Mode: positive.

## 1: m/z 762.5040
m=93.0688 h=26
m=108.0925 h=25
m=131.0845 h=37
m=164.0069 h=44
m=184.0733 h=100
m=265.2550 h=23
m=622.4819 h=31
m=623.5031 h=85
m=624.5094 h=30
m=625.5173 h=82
The ion is best explained as C43H73NO8P+. Observed at 10.1 min.
Peak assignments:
184.0733 C5H15NO4P+
623.5031 C41H67O4+
625.5173 C41H69O4+

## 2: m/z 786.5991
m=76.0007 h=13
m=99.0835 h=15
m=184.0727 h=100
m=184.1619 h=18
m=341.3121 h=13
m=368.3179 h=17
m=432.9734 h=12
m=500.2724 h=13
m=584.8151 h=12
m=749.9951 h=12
[M+H]+ of PC 36:2, C44H84NO8P (rule-based lipid annotation). Observed at 8.7 min.
Peak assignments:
184.0727 C5H15NO4P+

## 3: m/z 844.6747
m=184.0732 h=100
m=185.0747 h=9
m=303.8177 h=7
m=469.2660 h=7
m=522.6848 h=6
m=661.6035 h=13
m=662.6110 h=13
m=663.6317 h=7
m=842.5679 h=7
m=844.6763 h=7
PC 40:1, C48H94NO8P, [M+H]+; phosphatidylcholine by its class-specific fragments. Observed at 9.3 min.
Peak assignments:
184.0732 C5H15NO4P+
662.6110 C42H80NO4+
844.6763 precursor

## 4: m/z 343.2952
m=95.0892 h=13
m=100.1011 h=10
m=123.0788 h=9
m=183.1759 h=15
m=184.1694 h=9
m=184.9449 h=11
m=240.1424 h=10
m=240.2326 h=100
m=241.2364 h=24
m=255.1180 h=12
Ion formula C19H39N2O3+; adduct and structure open. Likely class: Carboxylic acids and derivatives. Estimated probability 1.00. Observed at 5.5 min.
Peak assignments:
184.1694 C11H22NO+
240.2326 C15H30NO+

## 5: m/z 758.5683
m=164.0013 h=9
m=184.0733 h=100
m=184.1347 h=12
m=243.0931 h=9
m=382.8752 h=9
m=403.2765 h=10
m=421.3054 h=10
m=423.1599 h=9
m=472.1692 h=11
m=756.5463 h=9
PC 34:2, C42H80NO8P, [M+H]+; phosphatidylcholine by its class-specific fragments. Observed at 8.1 min.
Peak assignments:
184.0733 C5H15NO4P+

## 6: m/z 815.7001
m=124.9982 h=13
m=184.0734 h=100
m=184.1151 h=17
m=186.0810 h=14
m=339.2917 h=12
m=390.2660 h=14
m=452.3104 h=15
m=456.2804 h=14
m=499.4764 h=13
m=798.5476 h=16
sphingomyelin; SM 42:1;O2; C47H95N2O6P; [M+H]+. Observed at 8.4 min.
Peak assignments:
124.9982 C4HN2O3+
184.0734 C5H15NO4P+

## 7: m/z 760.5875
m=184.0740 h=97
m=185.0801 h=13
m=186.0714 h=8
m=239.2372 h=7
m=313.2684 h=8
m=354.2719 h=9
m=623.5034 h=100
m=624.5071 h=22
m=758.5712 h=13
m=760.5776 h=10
Fragments are those of a phosphatidylcholine. Mass fits PC 34:1, C42H82NO8P, as [M+H]+. Only the total of carbons and double bonds is known. Observed at 9.4 min.
Peak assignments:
184.0740 C5H15NO4P+
239.2372 C16H31O+

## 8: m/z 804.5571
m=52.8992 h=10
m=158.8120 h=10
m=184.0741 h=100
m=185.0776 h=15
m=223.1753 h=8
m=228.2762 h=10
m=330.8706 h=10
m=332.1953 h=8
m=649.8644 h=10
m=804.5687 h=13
phosphatidylcholine; PC 38:7; C46H78NO8P; [M+H]+. Observed at 8.9 min.
Peak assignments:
184.0741 C5H15NO4P+

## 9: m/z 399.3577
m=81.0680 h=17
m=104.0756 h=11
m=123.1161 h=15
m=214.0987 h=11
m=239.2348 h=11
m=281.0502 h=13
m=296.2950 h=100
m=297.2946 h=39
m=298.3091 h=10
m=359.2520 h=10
Ion C23H47N2O3+, likely [M+H]+ of C23H46N2O3; structure open. Likely class: Carboxylic acids and derivatives. Estimated probability 0.98. Observed at 6.7 min.
Possible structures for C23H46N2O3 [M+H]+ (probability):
pendecamaine, CCCCCCCCCCCCCCCC(=O)NCCC[N+](C)(C)CC(=O)[O-] (50%)
something else (50%)
Peak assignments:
123.1161 C9H15+
296.2950 C19H38NO+
298.3091 C19H40NO+

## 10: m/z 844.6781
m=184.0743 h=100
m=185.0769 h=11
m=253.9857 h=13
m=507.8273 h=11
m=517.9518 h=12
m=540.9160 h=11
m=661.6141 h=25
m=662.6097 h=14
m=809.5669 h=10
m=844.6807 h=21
[M+H]+ of PC 40:1, C48H94NO8P (rule-based lipid annotation). Observed at 8.4 min.
Peak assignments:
184.0743 C5H15NO4P+
661.6141 C43H81O4+
662.6097 C42H80NO4+
844.6807 precursor

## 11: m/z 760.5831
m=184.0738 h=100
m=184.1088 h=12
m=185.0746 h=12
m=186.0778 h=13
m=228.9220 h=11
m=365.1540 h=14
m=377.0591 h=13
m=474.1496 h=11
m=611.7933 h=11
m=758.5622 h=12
Lipid: PC 34:1 (C42H82NO8P, [M+H]+). Sum composition; the individual chains are not resolved. Observed at 8.3 min.
Peak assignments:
184.0738 C5H15NO4P+
184.1088 C6H19NO3P+

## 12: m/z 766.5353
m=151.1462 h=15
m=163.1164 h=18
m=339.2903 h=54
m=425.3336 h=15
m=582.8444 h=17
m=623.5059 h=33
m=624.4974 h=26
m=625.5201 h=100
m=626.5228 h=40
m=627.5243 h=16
Fragments are those of a phosphatidylethanolamine. Mass fits PE 38:5, C43H76NO8P, as [M+H]+. Only the total of carbons and double bonds is known. Observed at 10.3 min.
Peak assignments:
339.2903 C21H39O3+
623.5059 C41H67O4+
625.5201 C41H69O4+

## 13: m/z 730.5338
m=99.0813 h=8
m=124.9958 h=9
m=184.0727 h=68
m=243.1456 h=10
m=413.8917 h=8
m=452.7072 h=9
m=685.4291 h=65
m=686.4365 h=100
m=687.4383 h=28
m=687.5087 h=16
[M+H]+ of PC 32:2, C40H76NO8P (rule-based lipid annotation). Observed at 10.0 min.
Peak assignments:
99.0813 C6H11O+
184.0727 C5H15NO4P+

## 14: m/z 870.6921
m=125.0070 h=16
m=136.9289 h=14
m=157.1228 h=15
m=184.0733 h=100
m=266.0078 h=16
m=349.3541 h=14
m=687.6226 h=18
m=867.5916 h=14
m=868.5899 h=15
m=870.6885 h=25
Lipid: PC 42:2 (C50H96NO8P, [M+H]+). Only the total of carbons and double bonds is known. Observed at 8.7 min.
Peak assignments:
157.1228 C9H17O2+
184.0733 C5H15NO4P+
870.6885 precursor

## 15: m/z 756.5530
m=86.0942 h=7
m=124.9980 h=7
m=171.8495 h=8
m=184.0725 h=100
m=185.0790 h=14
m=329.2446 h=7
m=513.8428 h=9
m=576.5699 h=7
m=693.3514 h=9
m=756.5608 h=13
Lipid: PC 34:3 (C42H78NO8P, [M+H]+). Only the total of carbons and double bonds is known. Observed at 9.9 min.
Peak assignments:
184.0725 C5H15NO4P+
576.5699 C38H74NO2+
756.5608 precursor

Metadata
Acquired on: maXis
Preparation in this study: Frozen duodenum extracted with methanol-water (7:3); reverse-phase C18 LC-MS on a Bruker maXis impact HD, electrospray positive mode.
Method: C18 reverse phase, ESI positive, maXis impact HD
Run type: pooled QC
Title: GF vs. SPF Mouse Duodenum
